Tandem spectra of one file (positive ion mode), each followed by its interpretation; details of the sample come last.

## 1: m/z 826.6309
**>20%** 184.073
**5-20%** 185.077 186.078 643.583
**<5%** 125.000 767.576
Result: The ion is C47H89NO8P+. (p = 0.97). RT = 21.4 min.
Peak formulas, by exact mass: 184.073 C5H15NO4P+; 643.583 C46H75O+

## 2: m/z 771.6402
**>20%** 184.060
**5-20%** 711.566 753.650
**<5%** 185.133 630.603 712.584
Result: Unknown. RT = 21.7 min

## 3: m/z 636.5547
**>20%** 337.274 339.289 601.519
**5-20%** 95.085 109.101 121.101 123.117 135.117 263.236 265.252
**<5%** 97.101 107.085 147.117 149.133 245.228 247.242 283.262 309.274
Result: Head-group and chain ions give diacylglycerol: DG 18:1_18:2, C39H70O5, [M+NH4]+. Double-bond positions are not determined. RT = 22.5 min.
Peak formulas, by exact mass: 95.085 C7H11+; 97.101 C7H13+; 109.101 C8H13+; 121.101 C9H13+; 123.117 C9H15+; 135.117 C10H15+; 263.236 C18H31O+; 265.252 C18H33O+; 283.262 C18H35O2+; 337.274 C21H37O3+; 339.289 C21H39O3+; 601.519 C39H69O4+ (loss of H2O + NH3)

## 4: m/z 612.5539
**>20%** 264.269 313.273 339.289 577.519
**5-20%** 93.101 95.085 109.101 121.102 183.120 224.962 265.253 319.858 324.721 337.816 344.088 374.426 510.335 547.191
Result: The ion is C37H74NO5+. Likely class: Glycerolipids. (p = 1.00). RT = 23.3 min.
Peak formulas, by exact mass: 95.085 C7H11+; 109.101 C8H13+; 264.269 C18H34N+; 265.253 C18H33O+; 313.273 C19H37O3+; 339.289 C21H39O3+; 577.519 C37H69O4+ (loss of H2O + NH3)

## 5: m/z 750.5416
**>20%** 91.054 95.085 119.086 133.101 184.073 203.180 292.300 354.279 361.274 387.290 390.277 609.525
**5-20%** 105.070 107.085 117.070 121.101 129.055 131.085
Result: The ion is C43H77NO7P+. Likely class: Glycerophospholipids. (p = 1.00). RT = 20.1 min.
Peak formulas, by exact mass: 91.054 C7H7+; 95.085 C7H11+; 105.070 C8H9+; 107.085 C8H11+; 117.070 C9H9+; 119.086 C9H11+; 121.101 C9H13+; 129.055 C6H9O3+; 131.085 C10H11+; 133.101 C10H13+; 184.073 C5H15NO4P+; 203.180 C15H23+; 292.300 C20H38N+; 354.279 C24H36NO+; 361.274 C23H37O3+; 387.290 C25H39O3+; 390.277 C20H41NO4P+; 609.525 C41H69O3+

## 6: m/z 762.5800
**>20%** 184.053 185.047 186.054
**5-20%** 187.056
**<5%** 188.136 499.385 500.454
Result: Unknown. RT = 19.1 min

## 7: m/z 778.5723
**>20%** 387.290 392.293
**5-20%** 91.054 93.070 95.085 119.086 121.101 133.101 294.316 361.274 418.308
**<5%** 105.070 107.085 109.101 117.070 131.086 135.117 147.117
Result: The ion is C45H81NO7P+. Likely class: Glycerophospholipids. (p = 1.00). RT = 22.0 min.
Peak formulas, by exact mass: 91.054 C7H7+; 93.070 C7H9+; 95.085 C7H11+; 105.070 C8H9+; 107.085 C8H11+; 119.086 C9H11+; 121.101 C9H13+; 131.086 C10H11+; 133.101 C10H13+; 294.316 C20H40N+; 361.274 C23H37O3+; 387.290 C25H39O3+

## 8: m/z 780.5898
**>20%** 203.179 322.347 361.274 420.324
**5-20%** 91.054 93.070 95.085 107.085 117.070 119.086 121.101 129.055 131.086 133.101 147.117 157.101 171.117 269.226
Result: The ion is C45H83NO7P+. (p = 1.00). RT = 23.1 min.
Peak formulas, by exact mass: 91.054 C7H7+; 93.070 C7H9+; 95.085 C7H11+; 107.085 C8H11+; 117.070 C9H9+; 119.086 C9H11+; 121.101 C9H13+; 129.055 C6H9O3+; 131.086 C10H11+; 133.101 C10H13+; 147.117 C11H15+; 157.101 C12H13+; 171.117 C13H15+; 203.179 C15H23+; 269.226 C20H29+; 322.347 C22H44N+; 361.274 C23H37O3+; 420.324 C22H47NO4P+

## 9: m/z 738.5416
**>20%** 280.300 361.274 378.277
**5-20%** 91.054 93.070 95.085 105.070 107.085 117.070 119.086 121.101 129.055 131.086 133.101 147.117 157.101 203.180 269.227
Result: The ion is C42H77NO7P+. (p = 1.00). RT = 21.2 min.
Peak formulas, by exact mass: 91.054 C7H7+; 93.070 C7H9+; 95.085 C7H11+; 105.070 C8H9+; 107.085 C8H11+; 117.070 C9H9+; 119.086 C9H11+; 121.101 C9H13+; 129.055 C6H9O3+; 131.086 C10H11+; 133.101 C10H13+; 147.117 C11H15+; 157.101 C12H13+; 203.180 C15H23+; 269.227 C20H29+; 280.300 C19H38N+; 361.274 C23H37O3+; 378.277 C19H41NO4P+

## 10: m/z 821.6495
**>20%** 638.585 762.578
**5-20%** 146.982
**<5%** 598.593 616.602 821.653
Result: Likely formula C46H91N2O6P ([M+Na]+, ion C46H91N2NaO6P+). (p = 0.99). RT = 22.9 min.
Peak formulas, by exact mass: 146.982 C2H5NaO4P+; 762.578 C43H82NNaO6P+ (loss of C3H9N); 821.653 C46H91N2NaO6P+ (precursor)

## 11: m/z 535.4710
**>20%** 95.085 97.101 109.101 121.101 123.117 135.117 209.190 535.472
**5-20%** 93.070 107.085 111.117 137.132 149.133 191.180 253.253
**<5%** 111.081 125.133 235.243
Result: The ion is C34H63O4+. (p = 0.95). RT = 18.1 min.
Peak formulas, by exact mass: 93.070 C7H9+; 95.085 C7H11+; 97.101 C7H13+; 107.085 C8H11+; 109.101 C8H13+; 111.081 C7H11O+; 111.117 C8H15+; 121.101 C9H13+; 123.117 C9H15+; 125.133 C9H17+; 135.117 C10H15+; 137.132 C10H17+; 149.133 C11H17+; 191.180 C14H23+; 209.190 C14H25O+; 235.243 C17H31+; 253.253 C17H33O+; 535.472 C34H63O4+ (precursor)

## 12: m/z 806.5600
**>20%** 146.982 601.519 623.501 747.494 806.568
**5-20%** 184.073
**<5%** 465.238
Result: Not annotated. RT = 19.3 min

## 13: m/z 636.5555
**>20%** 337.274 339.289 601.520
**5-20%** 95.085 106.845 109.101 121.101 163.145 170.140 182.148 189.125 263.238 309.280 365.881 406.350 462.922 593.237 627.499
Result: diacylglycerol; DG 18:1_18:2; C39H70O5; [M+NH4]+. RT = 22.6 min.
Peak formulas, by exact mass: 95.085 C7H11+; 109.101 C8H13+; 121.101 C9H13+; 263.238 C18H31O+; 309.280 C20H37O2+; 337.274 C21H37O3+; 339.289 C21H39O3+; 601.520 C39H69O4+ (loss of H2O + NH3)

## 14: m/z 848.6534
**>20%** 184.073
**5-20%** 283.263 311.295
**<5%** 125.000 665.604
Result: Level 3: PC O-42:6 | C50H90NO7P | [M+H]+. RT = 23.0 min.
Peak formulas, by exact mass: 184.073 C5H15NO4P+; 283.263 C18H35O2+; 311.295 C20H39O2+

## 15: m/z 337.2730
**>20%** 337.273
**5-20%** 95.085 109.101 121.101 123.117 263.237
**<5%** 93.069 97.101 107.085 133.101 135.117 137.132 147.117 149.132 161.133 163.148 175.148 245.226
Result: The ion is C21H37O3+. (p = 1.00). RT = 22.6 min.
Peak formulas, by exact mass: 93.069 C7H9+; 95.085 C7H11+; 97.101 C7H13+; 107.085 C8H11+; 109.101 C8H13+; 121.101 C9H13+; 123.117 C9H15+; 133.101 C10H13+; 135.117 C10H15+; 137.132 C10H17+; 147.117 C11H15+; 149.132 C11H17+; 161.133 C12H17+; 163.148 C12H19+; 175.148 C13H19+; 245.226 C18H29+ (loss of C3H8O3); 263.237 C18H31O+ (loss of C3H6O2); 337.273 C21H37O3+ (precursor)

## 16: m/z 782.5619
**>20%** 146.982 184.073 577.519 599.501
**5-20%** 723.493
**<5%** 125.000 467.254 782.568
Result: The ion is C42H82NNaO8P+. Likely class: Glycerophospholipids. (p = 0.97). RT = 20.7 min.
Peak formulas, by exact mass: 146.982 C2H5NaO4P+; 467.254 C23H41NaO6P+; 577.519 C37H69O4+; 723.493 C39H73NaO8P+ (loss of C3H9N); 782.568 C42H82NNaO8P+ (precursor)

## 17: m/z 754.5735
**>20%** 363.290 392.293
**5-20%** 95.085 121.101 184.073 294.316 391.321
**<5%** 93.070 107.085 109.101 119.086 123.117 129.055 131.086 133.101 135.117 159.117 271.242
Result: The ion is C43H81NO7P+. Likely class: Glycerophospholipids. (p = 1.00). RT = 22.5 min.
Peak formulas, by exact mass: 95.085 C7H11+; 109.101 C8H13+; 121.101 C9H13+; 184.073 C5H15NO4P+; 294.316 C20H40N+; 363.290 C23H39O3+; 391.321 C25H43O3+

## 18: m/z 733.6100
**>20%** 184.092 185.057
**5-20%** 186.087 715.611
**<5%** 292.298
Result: No annotation. RT = 20.5 min

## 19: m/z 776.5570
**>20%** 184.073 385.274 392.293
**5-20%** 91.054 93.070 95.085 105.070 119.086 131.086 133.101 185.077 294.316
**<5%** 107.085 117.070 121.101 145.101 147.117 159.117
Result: The ion is C45H79NO7P+. (p = 1.00). RT = 21.5 min.
Peak formulas, by exact mass: 91.054 C7H7+; 93.070 C7H9+; 95.085 C7H11+; 105.070 C8H9+; 107.085 C8H11+; 117.070 C9H9+; 119.086 C9H11+; 121.101 C9H13+; 131.086 C10H11+; 133.101 C10H13+; 145.101 C11H13+; 184.073 C5H15NO4P+; 294.316 C20H40N+; 385.274 C25H37O3+

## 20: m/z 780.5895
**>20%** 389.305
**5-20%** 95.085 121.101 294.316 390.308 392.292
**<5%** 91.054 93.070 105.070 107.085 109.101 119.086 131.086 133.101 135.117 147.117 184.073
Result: The ion is C45H83NO7P+. Likely class: Glycerophospholipids. (p = 1.00). RT = 22.8 min.
Peak formulas, by exact mass: 93.070 C7H9+; 95.085 C7H11+; 107.085 C8H11+; 119.086 C9H11+; 121.101 C9H13+; 135.117 C10H15+; 294.316 C20H40N+; 389.305 C25H41O3+; 392.292 C20H43NO4P+

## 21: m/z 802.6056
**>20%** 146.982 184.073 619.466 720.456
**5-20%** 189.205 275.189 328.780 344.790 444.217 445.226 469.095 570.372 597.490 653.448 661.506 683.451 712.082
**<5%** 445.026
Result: No confident match or formula. RT = 18.0 min

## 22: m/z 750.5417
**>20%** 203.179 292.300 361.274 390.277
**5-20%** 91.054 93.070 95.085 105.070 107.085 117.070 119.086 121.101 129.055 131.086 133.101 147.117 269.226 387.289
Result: The ion is C43H77NO7P+. Likely class: Glycerophospholipids. (p = 1.00). RT = 20.5 min.
Peak formulas, by exact mass: 91.054 C7H7+; 93.070 C7H9+; 95.085 C7H11+; 105.070 C8H9+; 107.085 C8H11+; 117.070 C9H9+; 119.086 C9H11+; 121.101 C9H13+; 129.055 C6H9O3+; 131.086 C10H11+; 133.101 C10H13+; 147.117 C11H15+; 203.179 C15H23+; 269.226 C20H29+; 292.300 C20H38N+; 361.274 C23H37O3+; 387.289 C25H39O3+; 390.277 C20H41NO4P+

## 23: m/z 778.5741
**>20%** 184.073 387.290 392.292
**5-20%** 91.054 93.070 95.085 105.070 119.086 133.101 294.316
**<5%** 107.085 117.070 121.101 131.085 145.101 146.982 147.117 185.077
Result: The ion is C45H81NO7P+. Likely class: Glycerophospholipids. (p = 1.00). RT = 22.4 min.
Peak formulas, by exact mass: 91.054 C7H7+; 93.070 C7H9+; 95.085 C7H11+; 105.070 C8H9+; 107.085 C8H11+; 119.086 C9H11+; 121.101 C9H13+; 131.085 C10H11+; 133.101 C10H13+; 184.073 C5H15NO4P+; 294.316 C20H40N+; 387.290 C25H39O3+; 392.292 C20H43NO4P+

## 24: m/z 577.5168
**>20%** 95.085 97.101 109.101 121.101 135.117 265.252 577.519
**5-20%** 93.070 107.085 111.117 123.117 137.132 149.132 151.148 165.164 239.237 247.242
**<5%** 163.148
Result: The ion is C37H69O4+. (p = 1.00). RT = 23.3 min.
Peak formulas, by exact mass: 93.070 C7H9+; 95.085 C7H11+; 97.101 C7H13+; 107.085 C8H11+; 109.101 C8H13+; 111.117 C8H15+; 121.101 C9H13+; 123.117 C9H15+; 135.117 C10H15+; 137.132 C10H17+; 149.132 C11H17+; 151.148 C11H19+; 163.148 C12H19+; 165.164 C12H21+; 239.237 C16H31O+; 247.242 C18H31+; 265.252 C18H33O+; 577.519 C37H69O4+ (precursor)

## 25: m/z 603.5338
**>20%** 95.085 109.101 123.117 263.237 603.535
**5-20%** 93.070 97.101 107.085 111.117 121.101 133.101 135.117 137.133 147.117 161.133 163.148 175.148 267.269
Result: The ion is C39H71O4+. (p = 1.00). RT = 21.3 min.
Peak formulas, by exact mass: 93.070 C7H9+; 95.085 C7H11+; 97.101 C7H13+; 107.085 C8H11+; 109.101 C8H13+; 111.117 C8H15+; 121.101 C9H13+; 123.117 C9H15+; 133.101 C10H13+; 135.117 C10H15+; 137.133 C10H17+; 147.117 C11H15+; 161.133 C12H17+; 163.148 C12H19+; 175.148 C13H19+; 263.237 C18H31O+; 267.269 C18H35O+; 603.535 C39H71O4+ (precursor)

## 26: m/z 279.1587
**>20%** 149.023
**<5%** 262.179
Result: Likely formula C16H22O4 ([M+H]+, ion C16H23O4+). (p = 0.93). RT = 23.0 min.
Possible structures for C16H22O4 [M+H]+ (probability): Diisobutyl phthalate, CC(C)COC(=O)c1ccccc1C(=O)OCC(C)C: 0.29; Dibutyl phthalate, CCCCOC(=O)c1ccccc1C(=O)OCCCC: 0.08; Octyl hydrogen phthalate, CCCCCCCCOC(=O)c1ccccc1C(=O)O: 0.07; something else: 0.56
Peak formulas, by exact mass: 149.023 C8H5O3+

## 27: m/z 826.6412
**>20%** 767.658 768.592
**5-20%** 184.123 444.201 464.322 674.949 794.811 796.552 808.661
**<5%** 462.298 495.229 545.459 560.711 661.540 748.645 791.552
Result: Not annotated. RT = 20.1 min

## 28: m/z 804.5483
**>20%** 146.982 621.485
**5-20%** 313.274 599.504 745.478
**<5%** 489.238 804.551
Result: Likely formula C44H80NO8P ([M+Na]+, ion C44H80NNaO8P+). (p = 0.95). RT = 18.9 min.
Peak formulas, by exact mass: 146.982 C2H5NaO4P+; 313.274 C19H37O3+; 489.238 C25H39NaO6P+; 599.504 C39H67O4+; 745.478 C41H71NaO8P+ (loss of C3H9N); 804.551 C44H80NNaO8P+ (precursor)

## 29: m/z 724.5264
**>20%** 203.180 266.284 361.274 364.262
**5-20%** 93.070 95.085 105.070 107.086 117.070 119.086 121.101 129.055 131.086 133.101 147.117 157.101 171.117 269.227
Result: The ion is C41H75NO7P+. Likely class: Glycerophospholipids. (p = 1.00). RT = 20.2 min.
Peak formulas, by exact mass: 93.070 C7H9+; 95.085 C7H11+; 105.070 C8H9+; 107.086 C8H11+; 117.070 C9H9+; 119.086 C9H11+; 121.101 C9H13+; 129.055 C6H9O3+; 131.086 C10H11+; 133.101 C10H13+; 147.117 C11H15+; 157.101 C12H13+; 171.117 C13H15+; 203.180 C15H23+; 266.284 C18H36N+; 269.227 C20H29+; 361.274 C23H37O3+

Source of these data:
Source: Homo sapiens
Instrument: LTQ Velos ETD
Preparation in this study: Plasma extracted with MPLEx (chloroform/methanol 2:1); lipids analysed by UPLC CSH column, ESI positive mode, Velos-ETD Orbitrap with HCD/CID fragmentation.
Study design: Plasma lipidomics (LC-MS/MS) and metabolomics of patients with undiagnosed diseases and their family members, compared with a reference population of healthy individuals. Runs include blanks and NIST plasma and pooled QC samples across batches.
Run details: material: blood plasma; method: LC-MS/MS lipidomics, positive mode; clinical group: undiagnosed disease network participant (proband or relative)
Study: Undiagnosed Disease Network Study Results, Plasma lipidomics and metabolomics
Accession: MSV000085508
